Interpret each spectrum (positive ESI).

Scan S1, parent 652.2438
- (107.994 : 52) CH2NO5+
- (115.042 : 41)
- (120.082 : 71) C8H10N+
- (127.043 : 159) C9H5N+•
- (130.053 : 60)
- (132.085 : 101)
- (166.085 : 118)
- (172.067 : 67)
- (177.039 : 94) C6H9O6+
- (178.086 : 83) C10H12NO2+
- (199.075 : 51) C13H11O2+
- (231.042 : 137)
- (243.085 : 46) C11H15O6+
- (244.097 : 213) C14H14NO3+
- (246.023 : 59) C8H8NO8+
- (246.111 : 130) C14H16NO3+
- (264.125 : 113) C14H18NO4+
- (265.035 : 49) C12H9O7+
- (275.065 : 47)
- (288.062 : 42)
- (292.117 : 261) C15H18NO5+
- (299.083 : 45)
- (310.129 : 1000) C15H20NO6+
- (311.091 : 45) C18H15O5+
- (311.128 : 169) C19H19O4+
- (312.132 : 56)
- (415.065 : 45)
- (452.870 : 49)
- (472.175 : 132) C25H28O9+•
- (580.124 : 51)
- (635.224 : 49) C27H39O17+ loss of NH3
Ion C27H42NO17+, likely [M+H]+ of C27H41NO17; structure open. (p = 0.94). Elutes at 1.3 min.

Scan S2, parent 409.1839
- (118.068 : 151)
- (126.061 : 41)
- (132.085 : 74)
- (142.036 : 35)
- (143.074 : 33)
- (144.013 : 36)
- (144.083 : 116)
- (146.062 : 337)
- (147.065 : 47)
- (159.092 : 82) C10H11N2+
- (170.061 : 39)
- (188.072 : 1000) C11H10NO2+
- (189.077 : 171)
- (205.106 : 39)
Composition C22H25N4O4+; not identified further. Likely class: Indoles and derivatives. (p = 0.99). Elutes at 2.3 min.
Candidates for C11H12N2O2 [2M+H]+, with the chance of each: Tryptophan, NC(Cc1c[nH]c2ccccc12)C(=O)O, p=0.30; not listed, p=0.70

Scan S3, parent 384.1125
- (99.015 : 31)
- (136.063 : 449)
- (137.058 : 33)
- (148.065 : 90)
- (149.068 : 35)
- (162.080 : 586) C9H10N2O+•
- (188.058 : 377) C8H6N5O+
- (189.063 : 46)
- (192.053 : 412)
- (206.068 : 195) C8H8N5O2+
- (234.061 : 352)
- (252.073 : 1000) C9H10N5O4+
- (253.078 : 89)
Neutral formula C14H17N5O8 ([M+H]+); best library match S-N6-succinyladenosine, SMILES O=C(O)CC(Nc1ncnc2c1ncn2C1OC(CO)C(O)C1O)C(=O)O. Compound class: Nucleosides, nucleotides, and analogues > Purine nucleosides. Elutes at 2.4 min.

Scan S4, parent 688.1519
- (136.065 : 178)
- (137.067 : 46)
- (159.059 : 92) C6H11N2OS+
- (243.120 : 31)
- (261.127 : 1000)
- (262.128 : 169)
- (263.125 : 102)
- (315.076 : 35)
- (348.072 : 124)
- (349.072 : 31)
- (357.134 : 44)
- (413.052 : 54)
- (459.134 : 42)
- (566.197 : 34)
- (588.170 : 76)
- (686.151 : 127)
Best structure, with high confidence: 3'-Dephosphocoenzyme A, CC(C)(COP(=O)(O)OP(=O)(O)OCC1OC(n2cnc3c(N)ncnc32)C(O)C1O)C(O)C(=O)NCCC(=O)NCCS (C21H35N7O13P2S, [M+H]+). Likely class: Purine nucleotides. (p = 0.97). Elutes at 2.4 min.
Candidates for C21H35N7O13P2S [M+H]+, with the chance of each: 3'-Dephosphocoenzyme A, CC(C)(COP(=O)(O)OP(=O)(O)OCC1OC(n2cnc3c(N)ncnc32)C(O)C1O)C(O)C(=O)NCCC(=O)NCCS, p=0.97; not listed, p=0.03

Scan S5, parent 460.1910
- (120.048 : 38)
- (149.045 : 31)
- (152.063 : 79)
- (153.069 : 78)
- (155.083 : 36)
- (166.075 : 59)
- (179.079 : 59) C4H11N4O4+
- (180.090 : 795) C9H12N2O2+•
- (181.094 : 33)
- (187.112 : 32)
- (194.105 : 524)
- (313.137 : 1000) C12H19N5O5+•
- (314.136 : 93) C14H16N7O2+
- (331.150 : 85)
Best structure, with high confidence: 5-methyltetrahydrofolic acid, CN1c2c(nc(N)[nH]c2=O)NCC1CNc1ccc(C(=O)NC(CCC(=O)O)C(=O)O)cc1 (C20H25N7O6, [M+H]+). Likely class: Pteridines and derivatives. (p = 0.92). Elutes at 2.5 min.
Candidates for C20H25N7O6 [M+H]+, with the chance of each: 5-methyltetrahydrofolic acid, CN1c2c(nc(N)[nH]c2=O)NCC1CNc1ccc(C(=O)NC(CCC(=O)O)C(=O)O)cc1, p=0.92; not listed, p=0.08

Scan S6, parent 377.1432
- (172.089 : 470) C12H12O+•
- (198.065 : 102) C11H8N3O+
- (200.085 : 62)
- (216.076 : 297) C11H10N3O2+
- (243.087 : 1000)
- (244.088 : 107)
- (377.143 : 71) C17H21N4O6+ precursor
C17H20N4O6, [M+H]+: Riboflavin or an isomer (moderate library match). Cc1cc2nc3c(=O)[nH]c(=O)nc-3n(CC(O)C(O)C(O)CO)c2cc1C. Belongs to Organoheterocyclic compounds > Pteridines and derivatives. Elutes at 3.2 min.

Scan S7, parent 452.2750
- (83.091 : 83)
- (95.090 : 71)
- (97.106 : 40)
- (98.989 : 73)
- (119.093 : 34)
- (121.106 : 73)
- (124.017 : 53) C2H7NO3P+
- (135.121 : 40)
- (137.135 : 53)
- (150.133 : 57)
- (151.148 : 34)
- (155.011 : 127) C3H8O5P+
- (163.137 : 31)
- (173.019 : 60)
- (184.069 : 47)
- (205.083 : 54)
- (237.225 : 32)
- (280.262 : 438) C18H34NO+
- (281.270 : 41)
- (294.251 : 31)
- (311.257 : 1000) C19H35O3+
- (312.260 : 298)
- (341.178 : 38)
Level 3: LPE 16:1 | C21H42NO7P | [M+H]+. Elutes at 6.1 min.

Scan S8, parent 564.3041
- (104.111 : 158)
- (125.002 : 36)
- (146.984 : 56) C4H4O4P+
- (184.073 : 1000)
- (185.078 : 80)
- (258.113 : 33)
- (381.237 : 31)
- (505.230 : 235) C25H39NaO7P+ loss of C3H9N
- (506.233 : 59)
Composition C28H48NNaO7P+; not identified further. Likely class: Glycerophospholipids. (p = 0.96). Elutes at 6.2 min.

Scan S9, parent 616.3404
- (184.073 : 36)
- (188.094 : 78)
- (220.040 : 119)
- (239.234 : 33)
- (257.248 : 53) C16H33O2+
- (268.058 : 42) C8H15NO7P+
- (313.272 : 1000) C19H37O3+
- (314.276 : 148)
- (315.279 : 35)
Composition C27H55NO12P+; not identified further. Likely class: Glycerophospholipids. (p = 0.96). Elutes at 6.2 min.

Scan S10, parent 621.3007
- (79.057 : 65)
- (91.059 : 201)
- (93.076 : 73)
- (95.093 : 69)
- (98.990 : 93)
- (104.113 : 71)
- (119.085 : 57) C9H11+
- (121.105 : 120)
- (122.062 : 109)
- (127.040 : 57) C6H7O3+
- (129.073 : 108)
- (131.090 : 94)
- (133.105 : 210)
- (143.087 : 137) C11H11+
- (145.101 : 73) C11H13+
- (152.072 : 71)
- (155.009 : 69)
- (157.103 : 71)
- (162.131 : 66)
- (171.116 : 66) C13H15+
- (173.022 : 61)
- (175.147 : 58)
- (184.074 : 101)
- (185.134 : 136)
- (187.148 : 66) C14H19+
- (203.178 : 293)
- (204.182 : 64)
- (245.225 : 64)
- (269.226 : 108)
- (313.269 : 131)
- (315.281 : 167)
- (361.273 : 1000)
- (362.278 : 212)
- (363.281 : 69)
- (477.991 : 75)
- (540.008 : 149)
Composition C27H51NaO12P+; not identified further. Another ion of the same compound would help confirm this. (p = 0.94). Elutes at 6.3 min.

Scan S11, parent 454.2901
- (81.076 : 115)
- (95.091 : 165)
- (97.104 : 74)
- (107.078 : 51)
- (109.104 : 158)
- (135.121 : 70)
- (165.163 : 64) C12H21+
- (173.155 : 66) C10H21O2+
- (187.175 : 74)
- (219.128 : 60)
- (233.210 : 49)
- (257.254 : 115)
- (275.255 : 52)
- (282.280 : 240) C18H36NO+
- (313.272 : 1000) C19H37O3+
- (314.279 : 61)
- (315.279 : 76)
Level 3: LPE 16:0 | C21H44NO7P | [M+H]+. Elutes at 6.4 min.

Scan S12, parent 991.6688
- (104.111 : 99)
- (136.076 : 44) C8H10NO+
- (141.102 : 47) C7H13N2O+
- (184.073 : 874)
- (185.078 : 127)
- (187.076 : 45)
- (197.103 : 42) C7H17O6+
- (235.136 : 43)
- (272.162 : 52) C10H27NO5P+
- (308.059 : 42)
- (387.281 : 46)
- (400.179 : 42)
- (496.337 : 1000)
- (497.337 : 184)
- (498.334 : 56)
- (518.316 : 111)
- (520.282 : 42)
- (520.322 : 68)
- (531.257 : 95)
- (542.303 : 105)
- (547.356 : 46)
- (566.310 : 79)
- (567.337 : 54)
- (568.361 : 52) C27H55NO9P+
- (590.309 : 52)
- (591.316 : 42)
- (704.289 : 51)
- (991.673 : 162) C48H101N2O14P2+ precursor
Composition C48H101N2O14P2+; not identified further. Likely class: Glycerophospholipids. (p = 0.98). Elutes at 6.5 min.

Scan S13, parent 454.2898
- (95.090 : 69)
- (98.988 : 125)
- (109.105 : 56)
- (155.011 : 80) C3H8O5P+
- (239.236 : 56) C16H31O+
- (282.278 : 324) C18H36NO+
- (283.283 : 64)
- (313.272 : 1000) C19H37O3+
- (314.276 : 209)
- (315.276 : 33)
[M+H]+ of LPE 16:0, C21H44NO7P (rule-based lipid annotation). Elutes at 6.5 min.

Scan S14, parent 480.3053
- (95.090 : 34)
- (97.072 : 38)
- (97.104 : 56)
- (98.990 : 62)
- (107.089 : 63)
- (109.106 : 48)
- (121.109 : 38)
- (135.118 : 54)
- (137.133 : 34)
- (155.013 : 84)
- (265.256 : 64)
- (308.296 : 270) C20H38NO+
- (309.294 : 62)
- (339.287 : 1000)
- (340.290 : 222)
- (341.290 : 35)
[M+H]+ of LPE 18:1, C23H46NO7P (rule-based lipid annotation). Elutes at 6.7 min.

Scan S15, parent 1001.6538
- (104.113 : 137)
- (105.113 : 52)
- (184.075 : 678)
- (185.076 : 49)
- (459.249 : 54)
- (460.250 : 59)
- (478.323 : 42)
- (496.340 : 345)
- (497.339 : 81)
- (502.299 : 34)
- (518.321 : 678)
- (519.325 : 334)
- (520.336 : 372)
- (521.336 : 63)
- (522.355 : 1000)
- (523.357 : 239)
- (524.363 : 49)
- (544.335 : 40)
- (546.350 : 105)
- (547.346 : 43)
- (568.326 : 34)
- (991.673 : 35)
Unknown. Elutes at 6.7 min.

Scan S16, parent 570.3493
- (86.104 : 57)
- (93.076 : 76)
- (98.989 : 99)
- (104.111 : 624)
- (105.109 : 89)
- (111.130 : 46)
- (119.088 : 59)
- (125.002 : 59)
- (135.118 : 43) C10H15+
- (143.083 : 71)
- (146.985 : 431) C4H4O4P+
- (153.108 : 44)
- (163.074 : 44) C8H12NaO2+
- (166.167 : 43)
- (173.024 : 69)
- (180.095 : 45)
- (184.073 : 1000)
- (185.076 : 101)
- (187.142 : 64)
- (194.099 : 43)
- (208.001 : 69)
- (228.189 : 42)
- (231.220 : 48)
- (264.162 : 57)
- (293.164 : 43)
- (313.274 : 268) C19H37O3+
- (365.302 : 159) C21H42NaO3+
- (366.311 : 51)
- (385.273 : 93)
- (398.266 : 48) C18H41NO6P+
- (467.248 : 54)
- (481.232 : 43)
- (509.279 : 51)
- (511.276 : 782)
- (512.281 : 337)
- (513.284 : 51)
Composition C28H54NNaO7P+; not identified further. Likely class: Glycerophospholipids. (p = 0.97). Elutes at 6.9 min.

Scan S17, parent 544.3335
- (86.101 : 97)
- (95.090 : 36)
- (104.111 : 558)
- (105.118 : 52)
- (146.987 : 249)
- (149.135 : 37)
- (173.022 : 64)
- (184.075 : 1000)
- (339.290 : 219) C21H39O3+
- (340.290 : 45)
- (361.277 : 49) C23H37O3+
- (441.250 : 59)
- (485.261 : 825) C23H43NaO7P+ loss of C3H9N
- (486.265 : 202)
- (487.266 : 63)
- (544.337 : 76) C26H52NNaO7P+ precursor
Composition C26H52NNaO7P+; not identified further. Likely class: Glycerophospholipids. (p = 1.00). Elutes at 6.9 min.

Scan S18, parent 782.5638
- (146.985 : 240) C4H4O4P+
- (184.075 : 1000)
- (373.212 : 100)
- (374.212 : 31)
- (599.501 : 56)
- (600.514 : 49)
- (723.501 : 58)
- (782.566 : 105) C42H82NNaO8P+ precursor
Composition C42H82NNaO8P+; not identified further. Likely class: Glycerophospholipids. (p = 0.97). Elutes at 8.2 min.

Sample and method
Sample origin: Mus musculus
Instrument: maXis 4G
Run details: treatment: glycocholic acid gavage; material: liver; extract: methanol-water (7:3)
Data set: Bile acids gavage experiment
Tags: bile acids, mice
Repository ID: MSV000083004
